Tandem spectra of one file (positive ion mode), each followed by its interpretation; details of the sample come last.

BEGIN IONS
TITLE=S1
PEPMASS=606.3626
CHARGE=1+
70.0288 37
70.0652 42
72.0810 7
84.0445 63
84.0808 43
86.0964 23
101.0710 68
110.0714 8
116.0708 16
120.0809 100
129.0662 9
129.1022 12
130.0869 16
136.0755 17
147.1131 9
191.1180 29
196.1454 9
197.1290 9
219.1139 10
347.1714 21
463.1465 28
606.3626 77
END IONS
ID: C29H48N7O7+; most likely C29H47N7O7 as [M+H]+. No structure assigned. Class: Polypeptides. RT = 3.5 min.
Candidates for C29H47N7O7 [M+H]+, with the chance of each: CCC(C)C(NC(=O)C(CCC(N)=O)NC(=O)C(Cc1ccccc1)NC(=O)C(C)N)C(=O)NC(CCCCN)C(=O)O (in silico), p=0.12; not listed, p=0.88
Peak formulas, by exact mass: 70.0288 = C3H4NO+; 70.0652 = C4H8N+; 72.0810 = C4H10N+; 84.0445 = C4H6NO+; 84.0808 = C5H10N+; 86.0964 = C5H12N+; 101.0710 = C4H9N2O+; 110.0714 = C5H8N3+; 116.0708 = C5H10NO2+; 120.0809 = C8H10N+; 129.0662 = C5H9N2O2+; 129.1022 = C6H13N2O+; 130.0869 = C6H12NO2+; 136.0755 = C8H10NO+; 147.1131 = C6H15N2O2+; 191.1180 = C11H15N2O+; 196.1454 = C10H18N3O+; 197.1290 = C10H17N2O2+; 219.1139 = C12H15N2O2+; 347.1714 = C17H23N4O4+; 606.3626 = precursor

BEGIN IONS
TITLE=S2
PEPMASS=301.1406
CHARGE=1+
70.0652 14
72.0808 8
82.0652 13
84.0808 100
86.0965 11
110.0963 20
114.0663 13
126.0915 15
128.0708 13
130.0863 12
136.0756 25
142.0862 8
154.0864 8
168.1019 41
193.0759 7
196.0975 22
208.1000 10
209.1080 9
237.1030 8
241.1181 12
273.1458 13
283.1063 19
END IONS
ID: The ion is C13H21N2O6+. This ion alone may not settle the call. RT = 3.6 min.
Peak formulas, by exact mass: 70.0652 = C4H8N+; 72.0808 = C4H10N+; 82.0652 = C5H8N+; 84.0808 = C5H10N+; 86.0965 = C5H12N+; 110.0963 = C7H12N+; 126.0915 = C7H12NO+; 128.0708 = C6H10NO2+; 130.0863 = C6H12NO2+; 136.0756 = C8H10NO+; 142.0862 = C7H12NO2+; 154.0864 = C8H12NO2+; 168.1019 = C9H14NO2+; 196.0975 = C10H14NO3+; 241.1181 = C11H17N2O4+ loss of C2H4O2; 273.1458 = C12H21N2O5+ loss of CO; 283.1063 = C13H17NO6+•

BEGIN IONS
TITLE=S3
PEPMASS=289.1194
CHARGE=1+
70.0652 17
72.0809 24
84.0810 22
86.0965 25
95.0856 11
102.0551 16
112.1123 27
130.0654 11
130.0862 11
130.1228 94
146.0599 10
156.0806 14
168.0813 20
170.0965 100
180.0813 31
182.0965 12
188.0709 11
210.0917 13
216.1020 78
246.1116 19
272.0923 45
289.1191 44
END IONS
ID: C15H17N2O4+; most likely C15H16N2O4 as [M+H]+. No structure assigned. RT = 3.6 min.
Candidates for C15H16N2O4 [M+H]+, with the chance of each: O=C(O)CCC1NC(C(=O)O)Cc2c1[nH]c1ccccc21, p=0.48; O=C(O)CCC1(C(=O)O)NCCc2c1[nH]c1ccccc21, p=0.06; not listed, p=0.46
Peak formulas, by exact mass: 70.0652 = C4H8N+; 72.0809 = C4H10N+; 84.0810 = C5H10N+; 86.0965 = C5H12N+; 95.0856 = C7H11+; 102.0551 = C4H8NO2+; 130.0654 = C9H8N+; 130.0862 = C6H12NO2+; 146.0599 = C9H8NO+; 156.0806 = C11H10N+; 168.0813 = C12H10N+; 170.0965 = C12H12N+; 180.0813 = C13H10N+; 182.0965 = C13H12N+; 188.0709 = C11H10NO2+; 210.0917 = C14H12NO+ loss of CH5NO3; 216.1020 = C13H14NO2+ loss of C2H3NO2; 246.1116 = C14H16NO3+ loss of HNCO; 272.0923 = C15H14NO4+ loss of NH3; 289.1191 = precursor

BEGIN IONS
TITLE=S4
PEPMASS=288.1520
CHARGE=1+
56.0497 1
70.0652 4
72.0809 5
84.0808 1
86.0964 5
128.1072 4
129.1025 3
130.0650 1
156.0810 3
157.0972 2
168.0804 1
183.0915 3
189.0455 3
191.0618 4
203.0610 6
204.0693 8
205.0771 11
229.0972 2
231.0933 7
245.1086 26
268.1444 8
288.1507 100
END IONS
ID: The ion is C16H19FN3O+. Possibly formed in the source. RT = 3.6 min.
Peak formulas, by exact mass: 56.0497 = C3H6N+; 70.0652 = C4H8N+; 72.0809 = C4H10N+; 84.0808 = C5H10N+; 86.0964 = C5H12N+; 128.1072 = C7H14NO+; 129.1025 = C6H13N2O+; 130.0650 = C9H8N+; 156.0810 = C11H10N+; 168.0804 = C12H10N+; 183.0915 = C12H11N2+; 189.0455 = C10H6FN2O+ loss of C6H13N; 191.0618 = C10H8FN2O+ loss of C6H11N; 203.0610 = C11H8FN2O+ loss of C5H11N; 204.0693 = C11H9FN2O+•; 205.0771 = C11H10FN2O+ loss of C5H9N; 231.0933 = C13H12FN2O+ loss of C3H7N; 245.1086 = C14H14FN2O+ loss of C2H5N; 268.1444 = C16H18N3O+ loss of HF; 288.1507 = precursor

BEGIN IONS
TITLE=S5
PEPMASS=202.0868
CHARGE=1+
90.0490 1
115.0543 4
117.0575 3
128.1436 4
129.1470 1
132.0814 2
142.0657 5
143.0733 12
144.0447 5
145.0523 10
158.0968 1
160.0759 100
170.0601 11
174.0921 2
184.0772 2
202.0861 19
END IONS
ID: The ion is C12H12NO2+. RT = 3.7 min.
Peak formulas, by exact mass: 142.0657 = C10H8N+ loss of C2H4O2; 143.0733 = C10H9N+•; 144.0447 = C9H6NO+ loss of C3H6O; 160.0759 = C10H10NO+ loss of C2H2O; 170.0601 = C11H8NO+ loss of CH4O; 202.0861 = precursor

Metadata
Sample origin: Mus musculus
MS platform: Q Exactive
Material: feces
Method: Q Exactive
Strain: C57BL/6J
Data set: Hyperglycemic Gut Antibiotic Resilience
Keywords: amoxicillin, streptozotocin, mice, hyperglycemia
